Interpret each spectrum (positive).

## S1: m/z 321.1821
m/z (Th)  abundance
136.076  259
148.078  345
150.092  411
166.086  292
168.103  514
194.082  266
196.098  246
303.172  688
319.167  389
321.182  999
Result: C17H25N2O4+; most likely C17H24N2O4 as [M+H]+. No structure assigned. (p = 0.95). RT = 227 s.
Annotated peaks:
136.076 C8H10NO+
150.092 C9H12NO+
166.086 C9H12NO2+
168.103 C9H14NO2+
194.082 C10H12NO3+
196.098 C10H14NO3+
303.172 C17H23N2O3+ (H2O lost)
321.182 C17H25N2O4+ (precursor)

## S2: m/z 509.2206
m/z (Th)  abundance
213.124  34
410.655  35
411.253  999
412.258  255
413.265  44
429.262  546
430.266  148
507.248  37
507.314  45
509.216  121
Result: C24H38NaO8S+; most likely C24H38O8S as [M+Na]+. No structure assigned. Class: Steroids and steroid derivatives. (p = 0.95). RT = 275 s.
Annotated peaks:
411.253 C24H36NaO4+ (H2O4S lost)
429.262 C24H38NaO5+ (SO3 lost)
509.216 C24H38NaO8S+ (precursor)
Structure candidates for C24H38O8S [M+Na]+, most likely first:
0.13 CC(CCC(=O)O)C1CCC2C3C(O)CC4CC(OS(=O)(=O)O)CCC4(C)C3CC(=O)C12C (in silico)
0.13 CC(CCC(=O)O)C1CCC2C3C(OS(=O)(=O)O)CC4CC(=O)CCC4(C)C3CC(O)C12C
0.03 CC(CCC(=O)O)C1CCC2C3C(=O)CC4CC(O)CCC4(C)C3CC(OS(=O)(=O)O)C12C (in silico)
0.71 not listed

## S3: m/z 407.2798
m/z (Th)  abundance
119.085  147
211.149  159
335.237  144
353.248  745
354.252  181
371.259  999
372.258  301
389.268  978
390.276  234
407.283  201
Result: Ion formula C24H39O5+; adduct and structure open. Class: Steroids and steroid derivatives. (p = 1.00). RT = 229 s.
Annotated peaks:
119.085 C9H11+
211.149 C16H19+
335.237 C24H31O+ (H8O4 lost)
353.248 C24H33O2+ (3 H2O lost)
371.259 C24H35O3+ (2 H2O lost)
389.268 C24H37O4+ (H2O lost)
407.283 C24H39O5+ (precursor)

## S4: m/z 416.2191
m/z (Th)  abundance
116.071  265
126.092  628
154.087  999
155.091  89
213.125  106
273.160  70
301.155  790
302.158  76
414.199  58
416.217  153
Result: C22H30N3O5+; most likely C22H29N3O5 as [M+H]+. No structure assigned. (p = 0.94). RT = 222 s.
Annotated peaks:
116.071 C5H10NO2+
126.092 C7H12NO+
154.087 C8H12NO2+
213.125 C10H17N2O3+
273.160 C16H21N2O2+
301.155 C17H21N2O3+
416.217 C22H30N3O5+ (precursor)

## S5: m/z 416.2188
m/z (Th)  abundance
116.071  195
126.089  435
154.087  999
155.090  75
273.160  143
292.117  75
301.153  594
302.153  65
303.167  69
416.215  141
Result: C22H30N3O5+; most likely C22H29N3O5 as [M+H]+. No structure assigned. (p = 0.92). RT = 223 s.
Annotated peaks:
116.071 C5H10NO2+
154.087 C8H12NO2+
273.160 C16H21N2O2+
292.117 C15H18NO5+
301.153 C17H21N2O3+
416.215 C22H30N3O5+ (precursor)

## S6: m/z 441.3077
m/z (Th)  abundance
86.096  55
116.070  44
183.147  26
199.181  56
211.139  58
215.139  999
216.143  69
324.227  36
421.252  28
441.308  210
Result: C22H41N4O5+; most likely C22H40N4O5 as [M+H]+. No structure assigned. Class: Polypeptides. (p = 0.95). RT = 234 s.
Annotated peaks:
86.096 C5H12N+
116.070 C5H10NO2+
199.181 C11H23N2O+
211.139 C6H19N4O4+
215.139 C10H19N2O3+
441.308 C22H41N4O5+ (precursor)
Structure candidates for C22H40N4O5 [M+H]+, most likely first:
0.05 CC(C)CC(N)C(=O)NC(CC(C)C)C(=O)N1CCCC1C(=O)NC(C(=O)O)C(C)C (in silico)
0.03 CCC(C)C(NC(=O)C(N)CC(C)C)C(=O)N1CCCC1C(=O)NC(C(=O)O)C(C)C (in silico)
0.03 CCC(C)C(N)C(=O)NC(CC(C)C)C(=O)N1CCCC1C(=O)NC(C(=O)O)C(C)C (in silico)
0.89 not listed

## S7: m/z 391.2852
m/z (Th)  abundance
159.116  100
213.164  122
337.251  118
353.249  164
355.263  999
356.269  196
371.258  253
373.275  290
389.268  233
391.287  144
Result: Ion formula C24H39O4+; adduct and structure open. Class: Steroids and steroid derivatives. (p = 1.00). RT = 283 s.
Annotated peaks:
159.116 C12H15+
213.164 C16H21+
337.251 C24H33O+ (3 H2O lost)
355.263 C24H35O2+ (2 H2O lost)
373.275 C24H37O3+ (H2O lost)
391.287 C24H39O4+ (precursor)

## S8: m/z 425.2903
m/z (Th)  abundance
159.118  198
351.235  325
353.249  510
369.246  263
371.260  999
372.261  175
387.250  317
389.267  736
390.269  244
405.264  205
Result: C24H41O6+; most likely C24H40O6 as [M+H]+. No structure assigned. (p = 1.00). RT = 277 s.
Annotated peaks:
159.118 C12H15+
353.249 C24H33O2+ (H8O4 lost)
371.260 C24H35O3+ (3 H2O lost)
389.267 C24H37O4+ (2 H2O lost)
Structure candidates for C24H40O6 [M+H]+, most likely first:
0.15 CC(CCC(=O)O)C1CCC2C3C(O)C(O)C4CC(O)CCC4(C)C3CC(O)C12C
0.05 CC(CCC(=O)O)C1CCC2C3C(O)C(O)C4CC(O)C(O)CC4(C)C3CCC12C
0.04 CC(CCC(=O)O)C1CCC2C3C(O)CC4CCC(O)C(O)C4(C)C3CC(O)C12C
0.03 2b-Hydroxycholate, CC(CCC(=O)O)C1CCC2C3C(O)CC4CC(O)C(O)CC4(C)C3CC(O)C12C
0.73 not listed

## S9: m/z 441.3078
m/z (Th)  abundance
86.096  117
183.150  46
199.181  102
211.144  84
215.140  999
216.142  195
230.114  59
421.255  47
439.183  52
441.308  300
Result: C22H41N4O5+; most likely C22H40N4O5 as [M+H]+. No structure assigned. (p = 0.93). RT = 233 s.
Annotated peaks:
86.096 C5H12N+
183.150 C10H19N2O+
199.181 C11H23N2O+
211.144 C11H19N2O2+
215.140 C10H19N2O3+
230.114 C9H16N3O4+
441.308 C22H41N4O5+ (precursor)
Structure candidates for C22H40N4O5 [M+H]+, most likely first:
0.05 CC(C)CC(N)C(=O)NC(CC(C)C)C(=O)N1CCCC1C(=O)NC(C(=O)O)C(C)C (in silico)
0.03 CCC(C)C(NC(=O)C(N)CC(C)C)C(=O)N1CCCC1C(=O)NC(C(=O)O)C(C)C (in silico)
0.03 CCC(C)C(N)C(=O)NC(CC(C)C)C(=O)N1CCCC1C(=O)NC(C(=O)O)C(C)C (in silico)
0.89 not listed

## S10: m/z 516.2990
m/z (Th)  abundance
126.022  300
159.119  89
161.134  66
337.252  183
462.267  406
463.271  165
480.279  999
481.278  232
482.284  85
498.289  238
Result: C26H45NO7S, [M+H]+: taurohyocholic acid or an isomer (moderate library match). CC(CCC(=O)NCCS(=O)(=O)O)C1CCC2C3C(O)C(O)C4CC(O)CCC4(C)C3CCC12C. Class: Steroids and steroid derivatives. RT = 236 s.
Annotated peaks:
126.022 C2H8NO3S+
337.252 C24H33O+
462.267 C26H40NO4S+ (3 H2O lost)
480.279 C26H42NO5S+ (2 H2O lost)
498.289 C26H44NO6S+ (H2O lost)

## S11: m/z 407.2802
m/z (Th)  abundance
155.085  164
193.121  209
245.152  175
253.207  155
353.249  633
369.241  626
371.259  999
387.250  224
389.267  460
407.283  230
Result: Ion formula C24H39O5+; adduct and structure open. (p = 0.99). RT = 251 s.
Annotated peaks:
155.085 C12H11+
353.249 C24H33O2+ (3 H2O lost)
371.259 C24H35O3+ (2 H2O lost)
389.267 C24H37O4+ (H2O lost)
407.283 C24H39O5+ (precursor)

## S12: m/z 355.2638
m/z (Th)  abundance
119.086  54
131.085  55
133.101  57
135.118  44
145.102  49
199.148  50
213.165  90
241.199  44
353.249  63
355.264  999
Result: Ion formula C24H35O2+; adduct and structure open. (p = 0.99). RT = 284 s.
Annotated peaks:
119.086 C9H11+
131.085 C10H11+
133.101 C10H13+
135.118 C10H15+
145.102 C11H13+
199.148 C15H19+
213.165 C16H21+
355.264 C24H35O2+ (precursor)

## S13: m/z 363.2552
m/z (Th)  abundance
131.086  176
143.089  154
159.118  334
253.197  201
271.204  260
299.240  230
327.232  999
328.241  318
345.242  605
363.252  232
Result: Ion formula C22H35O4+; adduct and structure open. Class: Steroids and steroid derivatives. (p = 0.98). RT = 264 s.
Annotated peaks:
131.086 C10H11+
159.118 C12H15+
253.197 C19H25+
299.240 C21H31O+ (CH2O2 + H2O lost)
327.232 C22H31O2+ (2 H2O lost)
345.242 C22H33O3+ (H2O lost)
363.252 C22H35O4+ (precursor)

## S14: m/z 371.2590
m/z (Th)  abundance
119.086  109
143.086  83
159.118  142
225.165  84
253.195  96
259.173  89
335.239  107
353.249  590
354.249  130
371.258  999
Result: Ion formula C24H35O3+; adduct and structure open. Class: Steroids and steroid derivatives. (p = 0.99). RT = 253 s.
Annotated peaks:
119.086 C9H11+
143.086 C11H11+
159.118 C12H15+
225.165 C17H21+
253.195 C19H25+
335.239 C24H31O+ (2 H2O lost)
353.249 C24H33O2+ (H2O lost)
371.258 C24H35O3+ (precursor)

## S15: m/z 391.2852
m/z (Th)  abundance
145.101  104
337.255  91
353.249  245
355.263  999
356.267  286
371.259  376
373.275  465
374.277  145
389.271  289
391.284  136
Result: Ion formula C24H39O4+; adduct and structure open. (p = 1.00). RT = 282 s.
Annotated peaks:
145.101 C11H13+
337.255 C24H33O+ (3 H2O lost)
355.263 C24H35O2+ (2 H2O lost)
373.275 C24H37O3+ (H2O lost)
391.284 C24H39O4+ (precursor)

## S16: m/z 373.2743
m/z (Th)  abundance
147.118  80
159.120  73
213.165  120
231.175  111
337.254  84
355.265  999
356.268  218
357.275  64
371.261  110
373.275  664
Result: Ion formula C24H37O3+; adduct and structure open. Class: Steroids and steroid derivatives. (p = 1.00). RT = 265 s.
Annotated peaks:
147.118 C11H15+
213.165 C16H21+
231.175 C16H23O+
337.254 C24H33O+ (2 H2O lost)
355.265 C24H35O2+ (H2O lost)
373.275 C24H37O3+ (precursor)

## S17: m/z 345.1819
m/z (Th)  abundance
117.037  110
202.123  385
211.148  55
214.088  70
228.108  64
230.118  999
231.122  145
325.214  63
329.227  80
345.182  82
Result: C19H25N2O4+; most likely C19H24N2O4 as [M+H]+. No structure assigned. (p = 0.92). RT = 237 s.
Annotated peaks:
202.123 C13H16NO+
211.148 C16H19+
214.088 C13H12NO2+
230.118 C14H16NO2+
345.182 C19H25N2O4+ (precursor)

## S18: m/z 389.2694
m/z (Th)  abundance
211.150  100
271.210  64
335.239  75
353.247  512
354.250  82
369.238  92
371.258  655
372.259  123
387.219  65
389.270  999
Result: Ion formula C24H37O4+; adduct and structure open. (p = 1.00). RT = 229 s.
Annotated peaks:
211.150 C16H19+
335.239 C24H31O+ (3 H2O lost)
353.247 C24H33O2+ (2 H2O lost)
371.258 C24H35O3+ (H2O lost)
389.270 C24H37O4+ (precursor)
Structure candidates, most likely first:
0.04 3beta-Hydroxy-11-oxo-5beta-chol-8-en-24-oic Acid, CC(CCC(=O)O)C1CCC2C3=C(C(=O)CC21C)C1(C)CCC(O)CC1CC3 as [M+H]+
0.04 3,12-Diketocholanic acid, CC(CCC(=O)O)C1CCC2C3CCC4CC(=O)CCC4(C)C3CC(=O)C12C as [M+H]+
0.03 3beta,7alpha,12alpha-Trihydroxychol-5-en-24-oic Acid, CC(CCC(=O)O)C1CCC2C3C(O)C=C4CC(O)CCC4(C)C3CC(O)C12C as [M+H-H2O]+
0.89 not listed

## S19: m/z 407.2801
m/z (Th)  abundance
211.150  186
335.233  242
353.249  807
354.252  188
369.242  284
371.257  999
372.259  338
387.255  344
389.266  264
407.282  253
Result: Ion formula C24H39O5+; adduct and structure open. Class: Steroids and steroid derivatives. (p = 1.00). RT = 253 s.
Annotated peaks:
211.150 C16H19+
353.249 C24H33O2+ (3 H2O lost)
371.257 C24H35O3+ (2 H2O lost)
389.266 C24H37O4+ (H2O lost)
407.282 C24H39O5+ (precursor)

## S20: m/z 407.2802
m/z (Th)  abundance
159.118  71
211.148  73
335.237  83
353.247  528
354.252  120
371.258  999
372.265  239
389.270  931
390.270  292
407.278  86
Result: Ion formula C24H39O5+; adduct and structure open. Class: Steroids and steroid derivatives. (p = 1.00). RT = 228 s.
Annotated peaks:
159.118 C12H15+
211.148 C16H19+
335.237 C24H31O+ (H8O4 lost)
353.247 C24H33O2+ (3 H2O lost)
371.258 C24H35O3+ (2 H2O lost)
389.270 C24H37O4+ (H2O lost)
407.278 C24H39O5+ (precursor)

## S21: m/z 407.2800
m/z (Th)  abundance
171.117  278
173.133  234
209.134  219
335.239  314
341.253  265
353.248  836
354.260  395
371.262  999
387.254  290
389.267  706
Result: Ion formula C24H39O5+; adduct and structure open. (p = 0.97). RT = 224 s.
Annotated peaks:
171.117 C13H15+
173.133 C13H17+
209.134 C16H17+
335.239 C24H31O+ (H8O4 lost)
353.248 C24H33O2+ (3 H2O lost)
371.262 C24H35O3+ (2 H2O lost)
389.267 C24H37O4+ (H2O lost)

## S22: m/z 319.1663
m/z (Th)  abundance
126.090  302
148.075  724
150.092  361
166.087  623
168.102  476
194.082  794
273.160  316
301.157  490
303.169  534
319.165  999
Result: Best ion formula, uncertain: C17H23N2O4+. (p = 0.66). RT = 226 s.
Annotated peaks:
148.075 C9H10NO+
150.092 C9H12NO+
166.087 C9H12NO2+
168.102 C9H14NO2+
194.082 C10H12NO3+
273.160 C16H21N2O2+ (CH2O2 lost)
301.157 C17H21N2O3+ (H2O lost)
319.165 C17H23N2O4+ (precursor)

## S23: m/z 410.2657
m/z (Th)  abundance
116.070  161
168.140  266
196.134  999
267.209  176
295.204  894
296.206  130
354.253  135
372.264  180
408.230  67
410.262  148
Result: C21H36N3O5+; most likely C21H35N3O5 as [M+H]+. No structure assigned. Class: Carboxylic acids and derivatives. (p = 0.96). RT = 260 s.
Annotated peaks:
116.070 C5H10NO2+
168.140 C10H18NO+
196.134 C11H18NO2+
295.204 C16H27N2O3+
410.262 C21H36N3O5+ (precursor)

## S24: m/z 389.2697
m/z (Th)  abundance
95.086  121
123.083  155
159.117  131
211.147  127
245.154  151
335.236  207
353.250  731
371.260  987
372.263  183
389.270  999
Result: Ion formula C24H37O4+; adduct and structure open. Class: Steroids and steroid derivatives. (p = 1.00). RT = 228 s.
Annotated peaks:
95.086 C7H11+
159.117 C12H15+
211.147 C16H19+
245.154 C16H21O2+
335.236 C24H31O+ (3 H2O lost)
353.250 C24H33O2+ (2 H2O lost)
371.260 C24H35O3+ (H2O lost)
389.270 C24H37O4+ (precursor)
Structure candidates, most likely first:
0.08 3,12-Diketocholanic acid, CC(CCC(=O)O)C1CCC2C3CCC4CC(=O)CCC4(C)C3CC(=O)C12C as [M+H]+
0.04 3beta,7alpha,12alpha-Trihydroxychol-5-en-24-oic Acid, CC(CCC(=O)O)C1CCC2C3C(O)C=C4CC(O)CCC4(C)C3CC(O)C12C as [M+H-H2O]+
0.03 3,7-Diketocholanic acid, CC(CCC(=O)O)C1CCC2C3C(=O)CC4CC(=O)CCC4(C)C3CCC12C as [M+H]+
0.03 7alpha-hydroxy-3-oxochol-4-en-24-oate, CC(CCC(=O)O)C1CCC2C3C(O)CC4=CC(=O)CCC4(C)C3CCC12C as [M+H]+
0.82 not listed

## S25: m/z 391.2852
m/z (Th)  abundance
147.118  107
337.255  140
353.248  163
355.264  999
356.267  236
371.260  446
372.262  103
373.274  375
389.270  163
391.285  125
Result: Ion formula C24H39O4+; adduct and structure open. Class: Steroids and steroid derivatives. (p = 1.00). RT = 281 s.
Annotated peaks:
147.118 C11H15+
337.255 C24H33O+ (3 H2O lost)
355.264 C24H35O2+ (2 H2O lost)
373.274 C24H37O3+ (H2O lost)
391.285 C24H39O4+ (precursor)

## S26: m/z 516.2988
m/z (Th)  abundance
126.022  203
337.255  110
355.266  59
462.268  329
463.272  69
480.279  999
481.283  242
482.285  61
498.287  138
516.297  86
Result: C26H45NO7S, [M+H]+: taurohyocholic acid or an isomer (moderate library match). CC(CCC(=O)NCCS(=O)(=O)O)C1CCC2C3C(O)C(O)C4CC(O)CCC4(C)C3CCC12C. RT = 237 s.
Annotated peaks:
126.022 C2H8NO3S+
462.268 C26H40NO4S+ (3 H2O lost)
480.279 C26H42NO5S+ (2 H2O lost)
498.287 C26H44NO6S+ (H2O lost)
516.297 C26H46NO7S+ (precursor)

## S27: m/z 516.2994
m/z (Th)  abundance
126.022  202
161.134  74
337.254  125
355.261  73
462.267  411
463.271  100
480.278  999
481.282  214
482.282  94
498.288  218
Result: Level 3: C26H45NO7S | [M+H]+ | taurohyocholic acid or isomer | CC(CCC(=O)NCCS(=O)(=O)O)C1CCC2C3C(O)C(O)C4CC(O)CCC4(C)C3CCC12C. RT = 235 s.
Annotated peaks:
126.022 C2H8NO3S+
355.261 C24H35O2+
462.267 C26H40NO4S+ (3 H2O lost)
480.278 C26H42NO5S+ (2 H2O lost)
498.288 C26H44NO6S+ (H2O lost)

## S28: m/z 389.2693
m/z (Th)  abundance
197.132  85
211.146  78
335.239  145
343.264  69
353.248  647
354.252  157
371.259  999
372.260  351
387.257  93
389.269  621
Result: Ion formula C24H37O4+; adduct and structure open. Class: Steroids and steroid derivatives. (p = 1.00). RT = 255 s.
Annotated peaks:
197.132 C15H17+
335.239 C24H31O+ (3 H2O lost)
343.264 C23H35O2+ (CH2O2 lost)
353.248 C24H33O2+ (2 H2O lost)
371.259 C24H35O3+ (H2O lost)
389.269 C24H37O4+ (precursor)

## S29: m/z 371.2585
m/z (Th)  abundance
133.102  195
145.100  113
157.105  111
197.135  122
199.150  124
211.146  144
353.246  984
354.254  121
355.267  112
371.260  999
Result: Ion formula C24H35O3+; adduct and structure open. May be an in-source fragment. (p = 0.99). RT = 254 s.
Annotated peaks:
133.102 C10H13+
353.246 C24H33O2+ (H2O lost)
371.260 C24H35O3+ (precursor)

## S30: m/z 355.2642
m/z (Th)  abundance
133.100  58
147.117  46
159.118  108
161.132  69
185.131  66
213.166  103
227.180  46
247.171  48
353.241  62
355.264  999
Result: Ion formula C24H35O2+; adduct and structure open. (p = 1.00). RT = 282 s.
Annotated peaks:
133.100 C10H13+
147.117 C11H15+
159.118 C12H15+
161.132 C12H17+
213.166 C16H21+
227.180 C17H23+
247.171 C16H23O2+
355.264 C24H35O2+ (precursor)

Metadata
Organism or sample type: Mus musculus
MS platform: maXis
Preparation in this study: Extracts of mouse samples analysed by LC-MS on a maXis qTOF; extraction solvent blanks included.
Model: MUP-uPA
Genotype: Cd8a knockout
Project: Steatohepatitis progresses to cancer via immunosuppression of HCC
Keywords: HCC, NAFLD, NASH
